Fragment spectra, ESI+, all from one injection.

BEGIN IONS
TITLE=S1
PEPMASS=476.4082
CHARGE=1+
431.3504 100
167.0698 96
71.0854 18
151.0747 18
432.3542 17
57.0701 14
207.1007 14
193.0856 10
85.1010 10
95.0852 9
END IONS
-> Best formula C30H53NO3 as [M+H]+; not identified further. Retention 609 s.
Assigned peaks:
- 57.0701 = C4H9+
- 71.0854 = C5H11+
- 85.1010 = C6H13+
- 95.0852 = C7H11+
- 151.0747 = C9H11O2+
- 167.0698 = C9H11O3+
- 193.0856 = C11H13O3+
- 207.1007 = C12H15O3+
- 431.3504 = C28H47O3+ (loss of C2H7N)

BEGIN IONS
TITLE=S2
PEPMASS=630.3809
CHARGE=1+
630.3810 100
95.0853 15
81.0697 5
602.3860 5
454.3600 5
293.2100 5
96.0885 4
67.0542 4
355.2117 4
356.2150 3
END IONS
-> C31H53N5NaO7+; most likely C31H53N5O7 as [M+Na]+. No structure assigned. Likely class: Peptidomimetics. This ion alone may not settle the call. Confidence 0.90. Retention 577 s.
Assigned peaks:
- 67.0542 = C5H7+
- 81.0697 = C6H9+
- 95.0853 = C7H11+
- 293.2100 = C18H29O3+
- 356.2150 = C15H31N3NaO5+
- 602.3860 = C30H53N5NaO6+ (loss of CO)
- 630.3810 = C31H53N5NaO7+ precursor

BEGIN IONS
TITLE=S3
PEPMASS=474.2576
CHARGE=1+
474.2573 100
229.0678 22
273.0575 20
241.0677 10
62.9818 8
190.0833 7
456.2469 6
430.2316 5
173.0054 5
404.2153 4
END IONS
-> No annotation. Retention 506 s.

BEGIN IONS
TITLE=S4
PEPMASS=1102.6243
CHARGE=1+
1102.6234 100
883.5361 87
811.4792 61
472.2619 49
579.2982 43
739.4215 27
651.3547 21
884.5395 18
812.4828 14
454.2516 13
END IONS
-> No annotation. Retention 618 s.

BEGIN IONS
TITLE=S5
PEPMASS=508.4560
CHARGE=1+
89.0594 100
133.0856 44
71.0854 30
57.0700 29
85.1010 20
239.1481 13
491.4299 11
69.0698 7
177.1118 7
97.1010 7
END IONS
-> C28H62NO6+; most likely C28H58O6 as [M+NH4]+. No structure assigned. Likely class: Organooxygen compounds. Confidence 0.92. Retention 569 s.
Possible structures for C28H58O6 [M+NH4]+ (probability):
- 2-[2-[2-[2-(2-octadecoxyethoxy)ethoxy]ethoxy]ethoxy]ethanol, CCCCCCCCCCCCCCCCCCOCCOCCOCCOCCOCCO 0.49
- none of these 0.51
Assigned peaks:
- 57.0700 = C4H9+
- 69.0698 = C5H9+
- 71.0854 = C5H11+
- 85.1010 = C6H13+
- 97.1010 = C7H13+
- 239.1481 = C10H23O6+
- 491.4299 = C28H59O6+ (loss of NH3)

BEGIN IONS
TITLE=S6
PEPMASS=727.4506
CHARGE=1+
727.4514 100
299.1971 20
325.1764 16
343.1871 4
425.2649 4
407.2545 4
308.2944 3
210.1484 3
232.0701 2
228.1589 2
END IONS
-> No annotation. Retention 510 s.

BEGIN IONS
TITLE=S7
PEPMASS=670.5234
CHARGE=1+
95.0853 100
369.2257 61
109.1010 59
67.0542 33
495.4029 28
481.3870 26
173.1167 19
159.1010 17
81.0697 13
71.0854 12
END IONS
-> C38H72NO8+; most likely C38H68O8 as [M+NH4]+. No structure assigned. Confidence 0.99. Retention 607 s.
Assigned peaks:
- 67.0542 = C5H7+
- 71.0854 = C5H11+
- 81.0697 = C6H9+
- 95.0853 = C7H11+
- 109.1010 = C8H13+
- 159.1010 = C8H15O3+
- 173.1167 = C9H17O3+
- 369.2257 = C20H33O6+
- 481.3870 = C29H53O5+
- 495.4029 = C30H55O5+

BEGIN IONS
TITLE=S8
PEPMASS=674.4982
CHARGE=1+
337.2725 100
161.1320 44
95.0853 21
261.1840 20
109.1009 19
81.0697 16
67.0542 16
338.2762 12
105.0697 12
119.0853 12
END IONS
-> Best formula C40H64O7 as [M+NH4]+; not identified further. Retention 592 s.
Assigned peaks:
- 67.0542 = C5H7+
- 81.0697 = C6H9+
- 95.0853 = C7H11+
- 105.0697 = C8H9+
- 109.1009 = C8H13+
- 119.0853 = C9H11+
- 161.1320 = C12H17+
- 261.1840 = C17H25O2+
- 337.2725 = C21H37O3+

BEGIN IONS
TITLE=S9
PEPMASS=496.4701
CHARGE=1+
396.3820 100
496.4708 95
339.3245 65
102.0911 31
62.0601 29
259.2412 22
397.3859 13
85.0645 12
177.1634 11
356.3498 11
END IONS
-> C31H62NO3+; most likely C31H61NO3 as [M+H]+. No structure assigned. Confidence 0.90. Retention 533 s.
Possible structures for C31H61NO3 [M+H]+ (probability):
- CCCCCCCCCCCCCCCCCCCC(=O)OCCN1C(C)(C)CC(O)CC1(C)C (in silico) 0.15
- none of these 0.85
Assigned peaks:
- 62.0601 = C2H8NO+
- 85.0645 = C5H9O+
- 102.0911 = C5H12NO+
- 177.1634 = C13H21+
- 259.2412 = C19H31+
- 339.3245 = C22H43O2+
- 396.3820 = C25H50NO2+
- 496.4708 = C31H62NO3+ precursor

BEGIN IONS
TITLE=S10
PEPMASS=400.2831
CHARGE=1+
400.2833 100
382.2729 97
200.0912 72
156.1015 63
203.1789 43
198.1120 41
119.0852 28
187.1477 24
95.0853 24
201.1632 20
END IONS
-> C25H38NO3+; most likely C25H37NO3 as [M+H]+. No structure assigned. Confidence 0.92. Retention 507 s.
Possible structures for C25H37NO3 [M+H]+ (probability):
- CC=C(C)C1C(C)=CC2CCCC(C)C2C1C(=O)C1=C(O)C(C(C)C)N(C)C1=O 0.42
- CC=C(C)C1C(C)=CC2CCCC(C)C2C1C(O)=C1C(=O)NC(C(C)CC)C1=O (in silico) 0.04
- none of these 0.54
Assigned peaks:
- 95.0853 = C7H11+
- 119.0852 = C9H11+
- 156.1015 = C8H14NO2+
- 187.1477 = C14H19+
- 198.1120 = C10H16NO3+
- 201.1632 = C15H21+
- 203.1789 = C15H23+
- 382.2729 = C25H36NO2+ (loss of H2O)
- 400.2833 = C25H38NO3+ precursor

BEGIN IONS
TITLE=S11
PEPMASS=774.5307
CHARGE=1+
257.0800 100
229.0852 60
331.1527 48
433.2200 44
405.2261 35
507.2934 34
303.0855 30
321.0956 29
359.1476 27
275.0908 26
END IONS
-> Unassigned. Retention 580 s.

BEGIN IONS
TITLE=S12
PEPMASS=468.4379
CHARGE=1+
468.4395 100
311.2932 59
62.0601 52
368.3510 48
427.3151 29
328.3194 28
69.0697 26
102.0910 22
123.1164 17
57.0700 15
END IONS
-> C29H58NO3+; most likely C29H57NO3 as [M+H]+. No structure assigned. Confidence 0.91. Retention 523 s.
Possible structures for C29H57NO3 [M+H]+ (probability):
- CCCCCCCCCCCCCCCCCC(=O)OCCN1C(C)(C)CC(O)CC1(C)C 0.49
- none of these 0.51
Assigned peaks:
- 57.0700 = C4H9+
- 62.0601 = C2H8NO+
- 69.0697 = C5H9+
- 102.0910 = C5H12NO+
- 123.1164 = C9H15+
- 311.2932 = C20H39O2+
- 328.3194 = C20H42NO2+
- 368.3510 = C23H46NO2+
- 468.4395 = C29H58NO3+ precursor

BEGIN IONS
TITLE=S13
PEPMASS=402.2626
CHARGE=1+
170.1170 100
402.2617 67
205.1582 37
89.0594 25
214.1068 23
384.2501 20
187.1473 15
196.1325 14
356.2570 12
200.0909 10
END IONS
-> C24H36NO4+; most likely C24H35NO4 as [M+H]+. No structure assigned. Confidence 0.94. Retention 572 s.
Assigned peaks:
- 170.1170 = C9H16NO2+
- 187.1473 = C14H19+
- 196.1325 = C11H18NO2+
- 200.0909 = C9H14NO4+
- 205.1582 = C14H21O+
- 214.1068 = C10H16NO4+
- 356.2570 = C23H34NO2+ (loss of CH2O2)
- 402.2617 = C24H36NO4+ precursor

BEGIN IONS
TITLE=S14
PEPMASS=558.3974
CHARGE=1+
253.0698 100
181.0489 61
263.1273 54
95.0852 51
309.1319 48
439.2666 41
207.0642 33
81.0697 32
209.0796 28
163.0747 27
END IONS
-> C30H56NO8+; most likely C30H52O8 as [M+NH4]+. No structure assigned. Confidence 0.93. Retention 525 s.
Assigned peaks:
- 81.0697 = C6H9+
- 95.0852 = C7H11+
- 163.0747 = C10H11O2+
- 181.0489 = C9H9O4+
- 207.0642 = C11H11O4+
- 209.0796 = C11H13O4+
- 253.0698 = C12H13O6+
- 263.1273 = C15H19O4+

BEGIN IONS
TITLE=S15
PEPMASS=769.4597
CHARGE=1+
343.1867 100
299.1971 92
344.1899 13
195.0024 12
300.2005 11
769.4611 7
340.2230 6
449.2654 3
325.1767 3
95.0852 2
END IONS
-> Unknown. Retention 553 s.

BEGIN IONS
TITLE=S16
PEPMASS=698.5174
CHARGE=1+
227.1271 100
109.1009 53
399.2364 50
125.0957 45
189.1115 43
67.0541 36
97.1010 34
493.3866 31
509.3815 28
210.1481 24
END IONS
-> Composition C39H72NO9+; not identified further. Likely class: Glycerolipids. Confidence 0.98. Retention 573 s.
Assigned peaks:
- 67.0541 = C5H7+
- 97.1010 = C7H13+
- 109.1009 = C8H13+
- 125.0957 = C8H13O+
- 189.1115 = C9H17O4+
- 210.1481 = C12H20NO2+
- 227.1271 = C12H19O4+
- 399.2364 = C21H35O7+
- 493.3866 = C30H53O5+
- 509.3815 = C30H53O6+

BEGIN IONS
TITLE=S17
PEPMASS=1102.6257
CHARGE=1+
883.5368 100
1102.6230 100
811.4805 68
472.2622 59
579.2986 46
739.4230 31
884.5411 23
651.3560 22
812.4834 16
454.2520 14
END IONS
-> Unknown. Retention 644 s.

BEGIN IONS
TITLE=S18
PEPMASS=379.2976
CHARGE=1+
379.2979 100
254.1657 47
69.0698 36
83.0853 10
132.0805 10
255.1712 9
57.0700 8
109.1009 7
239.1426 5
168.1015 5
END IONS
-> Composition C27H39O+; not identified further. Confidence 0.93. Retention 575 s.
Possible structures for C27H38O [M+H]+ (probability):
- CC(C)C(C)C=CC(C)C1CCC2=C3C=CC4=CC(=O)CCC4C3CCC21C (in silico) 0.10
- none of these 0.90
Assigned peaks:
- 57.0700 = C4H9+
- 69.0698 = C5H9+
- 83.0853 = C6H11+
- 109.1009 = C8H13+
- 239.1426 = C17H19O+
- 254.1657 = C18H22O+•
- 379.2979 = C27H39O+ precursor

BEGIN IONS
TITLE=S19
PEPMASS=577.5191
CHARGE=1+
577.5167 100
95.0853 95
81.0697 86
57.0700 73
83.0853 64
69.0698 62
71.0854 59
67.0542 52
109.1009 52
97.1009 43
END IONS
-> Composition C37H69O4+; not identified further. Likely class: Glycerolipids. Confidence 1.00. Retention 522 s.
Assigned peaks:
- 57.0700 = C4H9+
- 67.0542 = C5H7+
- 69.0698 = C5H9+
- 71.0854 = C5H11+
- 81.0697 = C6H9+
- 83.0853 = C6H11+
- 95.0853 = C7H11+
- 97.1009 = C7H13+
- 109.1009 = C8H13+
- 577.5167 = C37H69O4+ precursor

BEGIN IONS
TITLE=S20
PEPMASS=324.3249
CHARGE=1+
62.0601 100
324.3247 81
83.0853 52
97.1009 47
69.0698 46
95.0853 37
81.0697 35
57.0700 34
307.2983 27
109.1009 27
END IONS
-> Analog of FA 18:1 amide; mass difference +42.0470, +C3H6. Likely C21H41NO, observed as [M+H]+. Suggests C3H6 more (longer chain). The formula is firmer than the structure. Retention 539 s.
Assigned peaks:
- 57.0700 = C4H9+
- 69.0698 = C5H9+
- 81.0697 = C6H9+
- 83.0853 = C6H11+
- 95.0853 = C7H11+
- 97.1009 = C7H13+
- 109.1009 = C8H13+
- 307.2983 = C21H39O+ (loss of NH3)
- 324.3247 = C21H42NO+ precursor

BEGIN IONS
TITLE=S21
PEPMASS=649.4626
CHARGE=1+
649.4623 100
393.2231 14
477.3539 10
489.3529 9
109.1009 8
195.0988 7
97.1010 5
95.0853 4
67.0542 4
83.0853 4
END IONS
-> C36H66NaO8+; most likely C36H66O8 as [M+Na]+. No structure assigned. Confidence 0.95. Retention 577 s.
Assigned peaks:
- 67.0542 = C5H7+
- 83.0853 = C6H11+
- 95.0853 = C7H11+
- 97.1010 = C7H13+
- 109.1009 = C8H13+
- 195.0988 = C9H16NaO3+
- 393.2231 = C20H34NaO6+
- 477.3539 = C27H50NaO5+
- 489.3529 = C28H50NaO5+
- 649.4623 = C36H66NaO8+ precursor

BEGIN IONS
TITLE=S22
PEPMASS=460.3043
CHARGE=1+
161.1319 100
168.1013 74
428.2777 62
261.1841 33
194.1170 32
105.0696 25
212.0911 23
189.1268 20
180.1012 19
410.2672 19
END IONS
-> Composition C27H42NO5+; not identified further. Confidence 0.96. Retention 520 s.
Assigned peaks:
- 105.0696 = C8H9+
- 161.1319 = C12H17+
- 168.1013 = C9H14NO2+
- 180.1012 = C10H14NO2+
- 189.1268 = C13H17O+
- 194.1170 = C11H16NO2+
- 212.0911 = C10H14NO4+
- 261.1841 = C17H25O2+
- 410.2672 = C26H36NO3+ (loss of CH6O2)
- 428.2777 = C26H38NO4+ (loss of CH4O)

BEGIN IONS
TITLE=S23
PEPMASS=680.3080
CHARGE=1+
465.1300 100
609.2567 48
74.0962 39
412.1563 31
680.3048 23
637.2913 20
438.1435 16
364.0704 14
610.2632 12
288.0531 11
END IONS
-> Formula only (level 4): C36H38FN9O4, [M+H]+. Retention 638 s.
Assigned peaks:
- 74.0962 = C4H12N+
- 465.1300 = C25H17N6O4+
- 610.2632 = C35H32N9O2+ (loss of CH7FO2)
- 680.3048 = C36H39FN9O4+ precursor

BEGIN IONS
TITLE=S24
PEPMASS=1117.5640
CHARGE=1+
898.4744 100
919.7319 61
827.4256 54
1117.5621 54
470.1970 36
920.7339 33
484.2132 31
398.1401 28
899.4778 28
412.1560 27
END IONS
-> Not annotated. Retention 645 s.

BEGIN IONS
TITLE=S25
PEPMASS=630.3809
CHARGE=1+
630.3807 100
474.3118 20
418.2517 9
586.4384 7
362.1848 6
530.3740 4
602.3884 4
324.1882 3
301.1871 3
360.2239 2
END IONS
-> C31H53N5NaO7+; most likely C31H53N5O7 as [M+Na]+. No structure assigned. Likely class: Peptidomimetics. Confidence 0.93. Retention 647 s.
Assigned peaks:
- 418.2517 = C17H37N3NaO7+
- 602.3884 = C30H53N5NaO6+ (loss of CO)
- 630.3807 = C31H53N5NaO7+ precursor

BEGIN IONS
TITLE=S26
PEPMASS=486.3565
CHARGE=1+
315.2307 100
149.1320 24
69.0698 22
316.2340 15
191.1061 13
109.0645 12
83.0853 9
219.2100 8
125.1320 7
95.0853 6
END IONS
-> Ion formula probably C30H48NO4+. This ion alone may not settle the call. Confidence 0.61. Retention 511 s.
Assigned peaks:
- 69.0698 = C5H9+
- 83.0853 = C6H11+
- 95.0853 = C7H11+
- 109.0645 = C7H9O+
- 125.1320 = C9H17+
- 149.1320 = C11H17+
- 191.1061 = C12H15O2+
- 219.2100 = C16H27+
- 315.2307 = C21H31O2+

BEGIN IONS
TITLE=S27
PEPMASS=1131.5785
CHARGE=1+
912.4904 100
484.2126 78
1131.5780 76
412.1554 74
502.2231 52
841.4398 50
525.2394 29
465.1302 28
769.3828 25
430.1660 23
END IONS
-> Unknown. Retention 637 s.

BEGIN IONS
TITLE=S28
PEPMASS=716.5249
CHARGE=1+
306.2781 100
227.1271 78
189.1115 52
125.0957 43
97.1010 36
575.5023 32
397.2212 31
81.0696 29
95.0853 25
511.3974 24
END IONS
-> Composition C39H74NO10+; not identified further. Confidence 0.99. Retention 571 s.
Assigned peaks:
- 81.0696 = C6H9+
- 95.0853 = C7H11+
- 97.1010 = C7H13+
- 125.0957 = C8H13O+
- 189.1115 = C9H17O4+
- 227.1271 = C12H19O4+
- 306.2781 = C20H36NO+
- 511.3974 = C30H55O6+
- 575.5023 = C37H67O4+

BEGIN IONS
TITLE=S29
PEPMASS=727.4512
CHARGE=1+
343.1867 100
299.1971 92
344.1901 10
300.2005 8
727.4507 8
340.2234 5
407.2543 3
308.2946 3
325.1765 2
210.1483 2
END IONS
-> No confident match or formula. Retention 530 s.

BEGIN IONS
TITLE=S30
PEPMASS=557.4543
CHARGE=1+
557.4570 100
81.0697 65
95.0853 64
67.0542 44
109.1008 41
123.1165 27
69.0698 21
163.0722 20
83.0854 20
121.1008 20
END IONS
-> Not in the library, but it fragments like DG 36:6 offset by -56.0262 = -C3H4O. Likely C36H60O4, observed as [M+H]+. The scaffold is a hypothesis. Retention 564 s.
Assigned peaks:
- 67.0542 = C5H7+
- 69.0698 = C5H9+
- 81.0697 = C6H9+
- 83.0854 = C6H11+
- 95.0853 = C7H11+
- 109.1008 = C8H13+
- 121.1008 = C9H13+
- 123.1165 = C9H15+
- 557.4570 = C36H61O4+ precursor

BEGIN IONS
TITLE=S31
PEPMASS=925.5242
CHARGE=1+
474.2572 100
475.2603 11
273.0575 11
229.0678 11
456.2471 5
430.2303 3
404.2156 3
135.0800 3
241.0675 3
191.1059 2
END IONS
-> No annotation. Retention 509 s.

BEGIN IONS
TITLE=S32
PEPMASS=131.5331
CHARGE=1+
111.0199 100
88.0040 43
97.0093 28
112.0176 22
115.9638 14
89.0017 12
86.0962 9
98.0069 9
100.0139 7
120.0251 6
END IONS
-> Not annotated. Retention 598 s.

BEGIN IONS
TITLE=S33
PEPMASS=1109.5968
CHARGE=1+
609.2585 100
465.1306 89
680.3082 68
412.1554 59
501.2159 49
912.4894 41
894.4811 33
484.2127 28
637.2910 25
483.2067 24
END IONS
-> Unknown. Retention 644 s.

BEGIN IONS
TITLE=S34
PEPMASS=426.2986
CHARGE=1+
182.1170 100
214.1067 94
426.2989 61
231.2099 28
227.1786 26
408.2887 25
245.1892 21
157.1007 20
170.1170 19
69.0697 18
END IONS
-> Composition C27H40NO3+; not identified further. Confidence 0.98. Retention 517 s.
Assigned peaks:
- 69.0697 = C5H9+
- 157.1007 = C12H13+
- 170.1170 = C9H16NO2+
- 182.1170 = C10H16NO2+
- 227.1786 = C17H23+
- 231.2099 = C17H27+
- 245.1892 = C17H25O+
- 408.2887 = C27H38NO2+ (loss of H2O)
- 426.2989 = C27H40NO3+ precursor

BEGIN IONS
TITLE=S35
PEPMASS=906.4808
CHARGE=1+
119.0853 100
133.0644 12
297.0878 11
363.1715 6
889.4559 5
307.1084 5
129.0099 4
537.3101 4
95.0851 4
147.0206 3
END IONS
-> No annotation. Retention 640 s.

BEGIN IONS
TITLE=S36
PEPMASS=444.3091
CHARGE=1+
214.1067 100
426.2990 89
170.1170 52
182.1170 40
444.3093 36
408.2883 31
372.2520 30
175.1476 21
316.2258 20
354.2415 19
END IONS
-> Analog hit: a known compound | CCC(C)c1c(O)c(C(=O)C2C3C(C)CC(C)CC3C=CC2C2(C)OC2C)c(O)n1C | [M+H]+ | delta +14.0157 | +CH2. Likely C27H41NO4, observed as [M+H]+. Probably one more CH2 (methylated form or homolog); the site is not known. The link is tentative. Retention 517 s.
Assigned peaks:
- 170.1170 = C9H16NO2+
- 175.1476 = C13H19+
- 182.1170 = C10H16NO2+
- 214.1067 = C10H16NO4+
- 316.2258 = C20H30NO2+
- 354.2415 = C23H32NO2+ (loss of C4H10O2)
- 372.2520 = C23H34NO3+ (loss of C4H8O)
- 408.2883 = C27H38NO2+ (loss of 2 H2O)
- 426.2990 = C27H40NO3+ (loss of H2O)
- 444.3093 = C27H42NO4+ precursor

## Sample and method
Organism or sample type: Alternaria
Acquired on: Q Exactive
Preparation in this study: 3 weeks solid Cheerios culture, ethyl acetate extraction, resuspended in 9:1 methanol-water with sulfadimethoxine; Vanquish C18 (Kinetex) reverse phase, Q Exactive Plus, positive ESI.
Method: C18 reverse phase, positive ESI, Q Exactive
Time: 3 weeks
Material: fungal culture extract
Extract: ethyl acetate
Dataset: Chemical and Genetic Fungal Diversity
